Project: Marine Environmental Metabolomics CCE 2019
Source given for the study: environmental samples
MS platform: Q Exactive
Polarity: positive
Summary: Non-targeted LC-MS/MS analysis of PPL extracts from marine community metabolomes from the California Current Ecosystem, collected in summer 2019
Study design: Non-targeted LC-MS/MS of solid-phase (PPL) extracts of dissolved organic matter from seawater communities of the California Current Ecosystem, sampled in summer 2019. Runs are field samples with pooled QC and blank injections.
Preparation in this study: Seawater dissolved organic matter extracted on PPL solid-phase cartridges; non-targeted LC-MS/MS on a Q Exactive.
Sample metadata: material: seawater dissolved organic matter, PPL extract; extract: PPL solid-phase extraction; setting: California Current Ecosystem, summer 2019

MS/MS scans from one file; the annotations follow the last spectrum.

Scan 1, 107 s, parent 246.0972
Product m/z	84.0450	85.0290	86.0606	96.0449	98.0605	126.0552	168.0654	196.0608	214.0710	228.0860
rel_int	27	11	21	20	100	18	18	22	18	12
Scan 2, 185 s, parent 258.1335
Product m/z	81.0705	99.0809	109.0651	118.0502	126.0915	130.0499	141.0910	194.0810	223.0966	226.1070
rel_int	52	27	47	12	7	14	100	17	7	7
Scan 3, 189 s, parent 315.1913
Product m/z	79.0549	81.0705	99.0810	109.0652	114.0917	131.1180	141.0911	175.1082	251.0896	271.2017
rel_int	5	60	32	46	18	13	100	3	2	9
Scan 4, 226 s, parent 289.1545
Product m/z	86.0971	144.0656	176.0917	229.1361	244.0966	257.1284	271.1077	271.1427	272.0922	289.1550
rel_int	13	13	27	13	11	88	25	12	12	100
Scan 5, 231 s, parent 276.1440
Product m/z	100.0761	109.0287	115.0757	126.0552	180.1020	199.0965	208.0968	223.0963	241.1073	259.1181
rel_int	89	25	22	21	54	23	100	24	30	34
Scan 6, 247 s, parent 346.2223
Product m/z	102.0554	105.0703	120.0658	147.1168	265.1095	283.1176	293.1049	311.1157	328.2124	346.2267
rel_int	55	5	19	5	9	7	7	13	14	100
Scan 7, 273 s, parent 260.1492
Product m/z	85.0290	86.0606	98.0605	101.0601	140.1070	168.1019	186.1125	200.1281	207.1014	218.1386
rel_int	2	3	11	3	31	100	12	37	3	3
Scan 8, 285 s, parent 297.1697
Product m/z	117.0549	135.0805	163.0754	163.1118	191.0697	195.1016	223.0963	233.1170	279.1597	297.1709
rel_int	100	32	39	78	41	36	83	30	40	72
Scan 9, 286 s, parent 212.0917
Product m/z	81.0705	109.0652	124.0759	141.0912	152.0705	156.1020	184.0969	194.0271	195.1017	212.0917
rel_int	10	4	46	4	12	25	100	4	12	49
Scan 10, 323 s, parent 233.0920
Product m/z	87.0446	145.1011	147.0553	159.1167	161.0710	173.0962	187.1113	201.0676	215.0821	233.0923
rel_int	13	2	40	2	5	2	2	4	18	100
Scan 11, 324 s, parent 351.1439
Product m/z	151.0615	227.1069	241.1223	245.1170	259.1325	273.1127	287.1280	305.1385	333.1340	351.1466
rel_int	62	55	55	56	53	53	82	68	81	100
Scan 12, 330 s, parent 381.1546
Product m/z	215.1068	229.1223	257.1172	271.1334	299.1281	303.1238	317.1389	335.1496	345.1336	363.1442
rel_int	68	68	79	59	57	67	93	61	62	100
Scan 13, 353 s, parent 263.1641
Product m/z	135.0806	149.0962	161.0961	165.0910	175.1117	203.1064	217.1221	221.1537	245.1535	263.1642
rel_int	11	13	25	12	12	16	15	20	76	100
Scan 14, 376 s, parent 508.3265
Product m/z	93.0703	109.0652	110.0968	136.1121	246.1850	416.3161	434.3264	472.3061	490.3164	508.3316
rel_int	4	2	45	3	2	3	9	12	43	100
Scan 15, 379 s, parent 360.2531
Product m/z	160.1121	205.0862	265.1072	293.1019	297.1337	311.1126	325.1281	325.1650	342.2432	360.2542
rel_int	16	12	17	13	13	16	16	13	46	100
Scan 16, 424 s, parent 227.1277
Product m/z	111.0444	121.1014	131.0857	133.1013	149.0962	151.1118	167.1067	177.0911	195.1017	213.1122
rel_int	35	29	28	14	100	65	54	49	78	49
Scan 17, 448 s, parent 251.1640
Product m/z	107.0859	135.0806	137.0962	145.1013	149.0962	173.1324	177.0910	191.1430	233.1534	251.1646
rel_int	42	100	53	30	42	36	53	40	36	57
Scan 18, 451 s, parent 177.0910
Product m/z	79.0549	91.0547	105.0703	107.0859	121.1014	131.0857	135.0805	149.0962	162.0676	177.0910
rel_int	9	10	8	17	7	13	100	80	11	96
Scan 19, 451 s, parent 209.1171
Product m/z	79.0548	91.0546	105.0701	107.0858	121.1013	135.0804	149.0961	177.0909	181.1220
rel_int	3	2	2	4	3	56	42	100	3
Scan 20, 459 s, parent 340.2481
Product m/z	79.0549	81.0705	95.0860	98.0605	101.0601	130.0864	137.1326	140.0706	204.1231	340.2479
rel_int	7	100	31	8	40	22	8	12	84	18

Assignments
1 (246.0972): Ion formula C10H16NO6+; adduct and structure open.
Peaks: 84.0450: C4H6NO+; 85.0290: C4H5O2+; 86.0606: C4H8NO+; 96.0449: C5H6NO+; 98.0605: C5H8NO+; 126.0552: C6H8NO2+; 168.0654: C8H10NO3+ (loss of C2H6O3); 196.0608: C9H10NO4+ (loss of CH6O2); 214.0710: C9H12NO5+ (loss of CH4O)
2 (258.1335): Ion formula C12H20NO5+; adduct and structure open.
Peaks: 81.0705: C6H9+; 99.0809: C6H11O+; 109.0651: C7H9O+; 118.0502: C4H8NO3+; 126.0915: C7H12NO+; 130.0499: C5H8NO3+; 141.0910: C8H13O2+; 194.0810: C10H12NO3+ (loss of C2H8O2); 223.0966: C12H15O4+ (loss of H2O + NH3); 226.1070: C11H16NO4+ (loss of CH4O)
3 (315.1913): Best formula C15H26N2O5 as [M+H]+; not identified further.
Peaks: 79.0549: C6H7+; 81.0705: C6H9+; 99.0810: C6H11O+; 109.0652: C7H9O+; 114.0917: C6H12NO+; 131.1180: C6H15N2O+; 141.0911: C8H13O2+; 271.2017: C14H27N2O3+ (loss of CO2)
4 (289.1545): Ion formula C16H21N2O3+; adduct and structure open.
Peaks: 86.0971: C5H12N+; 144.0656: C6H10NO3+; 244.0966: C14H14NO3+ (loss of C2H7N); 257.1284: C15H17N2O2+ (loss of CH4O); 289.1550: C16H21N2O3+ (precursor)
Chance of each structure for C16H20N2O3 [M+H]+: COC(=O)c1ccc(C)cc1C1=NC(C)(C(C)C)C(=O)N1 (24%); Imazamethabenz methyl (meta), COC(=O)c1cc(C)ccc1C1=NC(C)(C(C)C)C(=O)N1 (17%); something else (59%)
5 (276.1440): Ion formula C12H22NO6+; adduct and structure open. Confidence 1.00.
Peaks: 100.0761: C5H10NO+; 109.0287: C6H5O2+; 115.0757: C6H11O2+; 126.0552: C6H8NO2+; 180.1020: C10H14NO2+ (loss of C2H8O4); 199.0965: C10H15O4+ (loss of C2H7NO2); 208.0968: C11H14NO3+ (loss of CH8O3); 223.0963: C12H15O4+ (loss of 2 H2O + NH3); 241.1073: C12H17O5+ (loss of H2O + NH3); 259.1181: C12H19O6+ (loss of NH3)
6 (346.2223): No confident match or formula.
7 (260.1492): Ion formula C12H22NO5+; adduct and structure open. Confidence 1.00.
Peaks: 98.0605: C5H8NO+; 140.1070: C8H14NO+; 168.1019: C9H14NO2+ (loss of C3H8O3); 186.1125: C9H16NO3+ (loss of C3H6O2); 200.1281: C10H18NO3+ (loss of C2H4O2)
8 (297.1697): Ion formula C16H25O5+; adduct and structure open.
Peaks: 117.0549: C5H9O3+; 135.0805: C9H11O+; 163.0754: C10H11O2+; 163.1118: C11H15O+; 195.1016: C11H15O3+; 223.0963: C12H15O4+ (loss of C4H10O); 233.1170: C14H17O3+ (loss of C2H8O2); 279.1597: C16H23O4+ (loss of H2O); 297.1709: C16H25O5+ (precursor)
9 (212.0917): Ion formula C10H14NO4+; adduct and structure open.
Peaks: 81.0705: C6H9+; 109.0652: C7H9O+; 124.0759: C7H10NO+ (loss of C3H4O3); 152.0705: C8H10NO2+ (loss of C2H4O2); 156.1020: C8H14NO2+ (loss of C2O2); 184.0969: C9H14NO3+ (loss of CO); 212.0917: C10H14NO4+ (precursor)
10 (233.0920): Ion C12H13N2O3+, likely [M+H]+ of C12H12N2O3; structure open.
Peaks: 87.0446: C4H7O2+; 147.0553: C8H7N2O+ (loss of C4H6O2); 161.0710: C9H9N2O+ (loss of C3H4O2); 215.0821: C12H11N2O2+ (loss of H2O); 233.0923: C12H13N2O3+ (precursor)
11 (351.1439): Unassigned.
12 (381.1546): No annotation.
13 (263.1641): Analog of Zerumbone epoxide (CC1=CCCC2(C)OC2CC(C)(C)C=CC1=O); mass difference +27.9949, +CO. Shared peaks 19, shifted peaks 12. Ion C16H23O3+, neutral C16H22O3. Treat the relationship as a lead only.
Peaks: 135.0806: C9H11O+; 149.0962: C10H13O+; 161.0961: C11H13O+; 165.0910: C10H13O2+ (loss of C6H10O); 175.1117: C12H15O+ (loss of C4H8O2); 203.1064: C13H15O2+ (loss of C3H8O); 217.1221: C14H17O2+ (loss of C2H6O); 245.1535: C16H21O2+ (loss of H2O); 263.1642: C16H23O3+ (precursor)
14 (508.3265): Not annotated.
15 (360.2531): Ion formula C22H34NO3+; adduct and structure open. Confidence 0.98.
Peaks: 160.1121: C11H14N+; 205.0862: C12H13O3+; 342.2432: C22H32NO2+ (loss of H2O); 360.2542: C22H34NO3+ (precursor)
16 (227.1277): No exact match. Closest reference: Methyl jasmonate, CCC=CCC1C(=O)CCC1CC(=O)OC ([M+H]+ 225.1485), shifted by +1.9793 (+O -CH2). 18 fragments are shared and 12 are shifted. Formula C12H18O4, [M+H]+. The scaffold is a hypothesis.
Peaks: 111.0444: C6H7O2+; 121.1014: C9H13+; 131.0857: C10H11+ (loss of C2H8O4); 149.0962: C10H13O+ (loss of C2H6O3); 151.1118: C10H15O+ (loss of C2H4O3); 167.1067: C10H15O2+ (loss of C2H4O2); 177.0911: C11H13O2+ (loss of CH6O2); 195.1017: C11H15O3+ (loss of CH4O)
17 (251.1640): Level 3: related to the [M+H-H2O]+ ion of 5-hydroxyculmorin, CC1(C)C(O)CCC2(C)C3C(O)CC2(C)C(O)C31, with +O -H2 (+13.9793 Da). 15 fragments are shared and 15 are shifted. Ion formula C15H23O3+. The scaffold is a hypothesis.
Peaks: 107.0859: C8H11+; 135.0806: C9H11O+; 137.0962: C9H13O+; 149.0962: C10H13O+; 173.1324: C13H17+ (loss of C2H6O3); 177.0910: C11H13O2+ (loss of C4H10O); 191.1430: C13H19O+ (loss of C2H4O2); 233.1534: C15H21O2+ (loss of H2O); 251.1646: C15H23O3+ (precursor)
18 (177.0910): Ion formula C11H13O2+; adduct and structure open. Confidence 1.00.
Peaks: 79.0549: C6H7+ (loss of C5H6O2); 91.0547: C7H7+ (loss of C4H6O2); 105.0703: C8H9+ (loss of C3H4O2); 107.0859: C8H11+ (loss of C3H2O2); 121.1014: C9H13+ (loss of C2O2); 131.0857: C10H11+ (loss of CH2O2); 135.0805: C9H11O+ (loss of C2H2O); 149.0962: C10H13O+ (loss of CO); 162.0676: C10H10O2+•; 177.0910: C11H13O2+ (precursor)
19 (209.1171): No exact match. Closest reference: Methyl jasmonate, CCC=CCC1C(=O)CCC1CC(=O)OC ([M+H-H2O]+ 207.1380), shifted by +1.9793 (+O -CH2). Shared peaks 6, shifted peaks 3. That gives C12H17O3+. The formula is firmer than the structure.
Peaks: 79.0548: C6H7+; 91.0546: C7H7+; 105.0701: C8H9+; 107.0858: C8H11+; 135.0804: C9H11O+ (loss of C3H6O2); 149.0961: C10H13O+ (loss of C2H4O2); 177.0909: C11H13O2+ (loss of CH4O)
20 (340.2481): Ion C19H34NO4+, likely [M+H]+ of C19H33NO4; structure open. Confidence 0.95.
Peaks: 79.0549: C6H7+; 81.0705: C6H9+; 95.0860: C7H11+; 98.0605: C5H8NO+; 101.0601: C5H9O2+; 130.0864: C6H12NO2+; 137.1326: C10H17+; 140.0706: C7H10NO2+; 204.1231: C9H18NO4+; 340.2479: C19H34NO4+ (precursor)
